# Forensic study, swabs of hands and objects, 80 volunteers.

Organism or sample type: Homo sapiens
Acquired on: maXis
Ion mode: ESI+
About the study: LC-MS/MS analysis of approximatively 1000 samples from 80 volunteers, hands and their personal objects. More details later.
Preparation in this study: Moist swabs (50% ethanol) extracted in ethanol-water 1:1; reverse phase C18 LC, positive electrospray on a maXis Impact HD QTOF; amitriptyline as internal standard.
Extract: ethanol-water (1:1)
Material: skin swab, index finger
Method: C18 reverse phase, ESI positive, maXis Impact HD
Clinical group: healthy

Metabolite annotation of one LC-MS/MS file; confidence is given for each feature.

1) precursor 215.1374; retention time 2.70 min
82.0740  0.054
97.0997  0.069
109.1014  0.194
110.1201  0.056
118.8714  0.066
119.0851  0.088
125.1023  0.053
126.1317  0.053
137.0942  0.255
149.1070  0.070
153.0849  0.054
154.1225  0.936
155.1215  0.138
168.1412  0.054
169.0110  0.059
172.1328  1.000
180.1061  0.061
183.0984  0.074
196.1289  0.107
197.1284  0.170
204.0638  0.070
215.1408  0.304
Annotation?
Likely formula C10H18N2O3 ([M+H]+, ion C10H19N2O3+). Confidence 0.94.
Peak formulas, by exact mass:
215.1408 C10H19N2O3+ (precursor)
197.1284 C10H17N2O2+ (H2O lost)
172.1328 C9H18NO2+ (HNCO lost)
154.1225 C9H16NO+ (CH3NO2 lost)
149.1070 C9H13N2+ (CH6O3 lost)
119.0851 C9H11+ (CH8N2O3 lost)
109.1014 C8H13+ (C2H6N2O3 lost)
97.0997 C7H13+ (C3H6N2O3 lost)
Ranked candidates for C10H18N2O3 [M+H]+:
Dethiobiotin, CC1NC(=O)NC1CCCCCC(=O)O, p=37%
2-[1-[(carbamoylamino)methyl]cyclohexyl]acetic acid, NC(=O)NCC1(CC(=O)O)CCCCC1, p=16%
none of these, p=47%

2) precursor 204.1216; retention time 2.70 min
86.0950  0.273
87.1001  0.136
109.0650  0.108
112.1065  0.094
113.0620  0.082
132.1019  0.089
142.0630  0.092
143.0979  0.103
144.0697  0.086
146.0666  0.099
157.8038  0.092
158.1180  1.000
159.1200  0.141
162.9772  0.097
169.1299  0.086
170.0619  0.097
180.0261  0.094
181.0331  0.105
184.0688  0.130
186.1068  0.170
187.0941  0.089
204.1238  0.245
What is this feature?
The ion is C9H18NO4+. Likely class: Carboxylic acids and derivatives. Confidence 0.97.
Peak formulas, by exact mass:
204.1238 C9H18NO4+ (precursor)
158.1180 C8H16NO2+ (CH2O2 lost)
132.1019 C6H14NO2+ (C3H4O2 lost)
109.0650 C7H9O+ (C2H9NO3 lost)

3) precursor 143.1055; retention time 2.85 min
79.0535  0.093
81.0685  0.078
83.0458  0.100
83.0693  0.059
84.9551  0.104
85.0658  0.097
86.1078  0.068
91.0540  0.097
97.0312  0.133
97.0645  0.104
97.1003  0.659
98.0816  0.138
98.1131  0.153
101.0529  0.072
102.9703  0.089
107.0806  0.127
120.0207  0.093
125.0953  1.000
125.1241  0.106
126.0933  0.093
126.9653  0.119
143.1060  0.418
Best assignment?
The ion is C8H15O2+. Possibly formed in the source. Confidence 0.94.
Peak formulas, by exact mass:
143.1060 C8H15O2+ (precursor)
125.0953 C8H13O+ (H2O lost)
97.1003 C7H13+ (CH2O2 lost)
97.0645 C6H9O+ (C2H6O lost)
91.0540 C7H7+ (CH8O2 lost)
81.0685 C6H9+ (C2H6O2 lost)
79.0535 C6H7+ (C2H8O2 lost)

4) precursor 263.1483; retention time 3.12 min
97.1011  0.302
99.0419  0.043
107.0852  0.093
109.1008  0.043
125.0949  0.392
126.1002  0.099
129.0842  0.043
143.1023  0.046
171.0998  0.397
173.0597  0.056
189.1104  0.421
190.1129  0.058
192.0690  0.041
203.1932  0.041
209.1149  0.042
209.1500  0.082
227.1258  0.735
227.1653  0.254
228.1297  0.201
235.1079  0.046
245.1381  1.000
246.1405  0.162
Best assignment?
Likely formula C12H22O6 ([M+H]+, ion C12H23O6+). Confidence 0.96.
Peak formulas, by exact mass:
245.1381 C12H21O5+ (H2O lost)
227.1258 C12H19O4+ (2 H2O lost)
189.1104 C9H17O4+ (C3H6O2 lost)
171.0998 C9H15O3+ (C3H8O3 lost)
125.0949 C8H13O+ (C4H10O5 lost)
109.1008 C8H13+ (C4H10O6 lost)
107.0852 C8H11+ (C4H12O6 lost)
97.1011 C7H13+ (C5H10O6 lost)

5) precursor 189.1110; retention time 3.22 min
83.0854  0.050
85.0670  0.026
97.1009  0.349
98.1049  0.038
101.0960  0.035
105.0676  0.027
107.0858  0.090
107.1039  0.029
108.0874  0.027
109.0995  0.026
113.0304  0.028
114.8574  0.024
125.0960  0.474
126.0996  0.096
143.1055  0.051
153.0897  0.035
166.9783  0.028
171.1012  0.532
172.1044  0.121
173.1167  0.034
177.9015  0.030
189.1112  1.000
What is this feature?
Formula C9H16O4, ion [M+H]+. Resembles Azelaic acid (O=C(O)CCCCCCCC(=O)O) but not peak for peak; possibly an isomer.
Peak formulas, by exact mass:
189.1112 C9H17O4+ (precursor)
171.1012 C9H15O3+ (H2O lost)
153.0897 C9H13O2+ (2 H2O lost)
143.1055 C8H15O2+ (CH2O2 lost)
125.0960 C8H13O+ (CH2O2 + H2O lost)
107.0858 C8H11+ (CH6O4 lost)
101.0960 C6H13O+ (C3H4O3 lost)
97.1009 C7H13+ (C2H4O4 lost)
83.0854 C6H11+ (C3H6O4 lost)

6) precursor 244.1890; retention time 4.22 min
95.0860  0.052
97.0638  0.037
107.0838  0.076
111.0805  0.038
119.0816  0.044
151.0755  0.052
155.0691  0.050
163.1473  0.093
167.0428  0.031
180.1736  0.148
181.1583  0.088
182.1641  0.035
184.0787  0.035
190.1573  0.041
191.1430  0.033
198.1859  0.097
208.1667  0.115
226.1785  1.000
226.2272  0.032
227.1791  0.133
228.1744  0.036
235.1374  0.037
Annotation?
Likely formula C13H25NO3 ([M+H]+, ion C13H26NO3+). Confidence 0.97.
Peak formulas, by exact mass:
226.1785 C13H24NO2+ (H2O lost)
198.1859 C12H24NO+ (CH2O2 lost)
190.1573 C13H20N+ (3 H2O lost)
181.1583 C12H21O+ (CH5NO2 lost)
180.1736 C12H22N+ (CH2O2 + H2O lost)
163.1473 C12H19+ (CH7NO3 lost)
95.0860 C7H11+ (C6H15NO3 lost)

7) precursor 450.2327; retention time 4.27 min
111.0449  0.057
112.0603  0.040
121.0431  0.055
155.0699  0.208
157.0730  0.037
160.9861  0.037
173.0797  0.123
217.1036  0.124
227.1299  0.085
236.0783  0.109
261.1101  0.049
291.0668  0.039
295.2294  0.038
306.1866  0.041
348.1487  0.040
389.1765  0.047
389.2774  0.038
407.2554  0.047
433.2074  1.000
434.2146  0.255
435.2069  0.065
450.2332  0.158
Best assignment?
Likely formula C20H32O10 ([M+NH4]+, ion C20H36NO10+). Confidence 0.92.
Peak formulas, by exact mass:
450.2332 C20H36NO10+ (precursor)
434.2146 C20H34O10+•
433.2074 C20H33O10+ (NH3 lost)
173.0797 C8H13O4+
155.0699 C8H11O3+
111.0449 C6H7O2+
Ranked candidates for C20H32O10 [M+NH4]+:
1,4,7,14,17,20-hexaoxacyclohexacosane-8,13,21,26-tetrone, O=C1CCCCC(=O)OCCOCCOC(=O)CCCCC(=O)OCCOCCO1, p=50%
none of these, p=50%

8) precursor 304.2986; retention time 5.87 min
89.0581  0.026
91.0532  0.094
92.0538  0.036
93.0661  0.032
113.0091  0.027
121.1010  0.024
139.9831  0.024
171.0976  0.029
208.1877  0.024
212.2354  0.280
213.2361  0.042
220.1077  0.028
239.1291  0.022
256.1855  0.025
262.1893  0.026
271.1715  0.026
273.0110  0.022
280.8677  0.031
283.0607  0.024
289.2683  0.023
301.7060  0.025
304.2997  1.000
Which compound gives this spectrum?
The ion is C21H38N+. Confidence 1.00.
Peak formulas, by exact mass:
304.2997 C21H38N+ (precursor)
212.2354 C14H30N+ (C7H8 lost)
121.1010 C9H13+ (C12H25N lost)
91.0532 C7H7+

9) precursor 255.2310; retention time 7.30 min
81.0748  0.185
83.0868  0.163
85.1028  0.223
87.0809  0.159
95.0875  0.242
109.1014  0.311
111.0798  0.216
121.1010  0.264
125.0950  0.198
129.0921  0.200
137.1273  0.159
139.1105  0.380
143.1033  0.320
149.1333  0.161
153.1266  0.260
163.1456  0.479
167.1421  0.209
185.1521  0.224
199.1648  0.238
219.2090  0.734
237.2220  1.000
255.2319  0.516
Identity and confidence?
The ion is C16H31O2+. Confidence 1.00.
Peak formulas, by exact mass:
255.2319 C16H31O2+ (precursor)
237.2220 C16H29O+ (H2O lost)
219.2090 C16H27+ (2 H2O lost)
185.1521 C11H21O2+ (C5H10 lost)
167.1421 C11H19O+ (C5H12O lost)
153.1266 C10H17O+ (C6H14O lost)
139.1105 C9H15O+ (C7H16O lost)
125.0950 C8H13O+ (C8H18O lost)
121.1010 C9H13+ (C7H18O2 lost)
111.0798 C7H11O+ (C9H20O lost)
109.1014 C8H13+ (C8H18O2 lost)
87.0809 C5H11O+ (C11H20O lost)

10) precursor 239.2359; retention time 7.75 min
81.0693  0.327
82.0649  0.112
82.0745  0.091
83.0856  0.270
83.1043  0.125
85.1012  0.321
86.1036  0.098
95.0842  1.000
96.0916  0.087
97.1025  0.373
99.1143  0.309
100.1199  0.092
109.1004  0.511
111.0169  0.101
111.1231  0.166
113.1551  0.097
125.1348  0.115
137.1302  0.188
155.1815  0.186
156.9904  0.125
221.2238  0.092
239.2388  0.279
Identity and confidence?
The ion is C16H31O+. Confidence 0.99.
Peak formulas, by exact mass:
239.2388 C16H31O+ (precursor)
109.1004 C8H13+ (C8H18O lost)
95.0842 C7H11+ (C9H20O lost)
85.1012 C6H13+ (C10H18O lost)
83.0856 C6H11+ (C10H20O lost)
81.0693 C6H9+ (C10H22O lost)
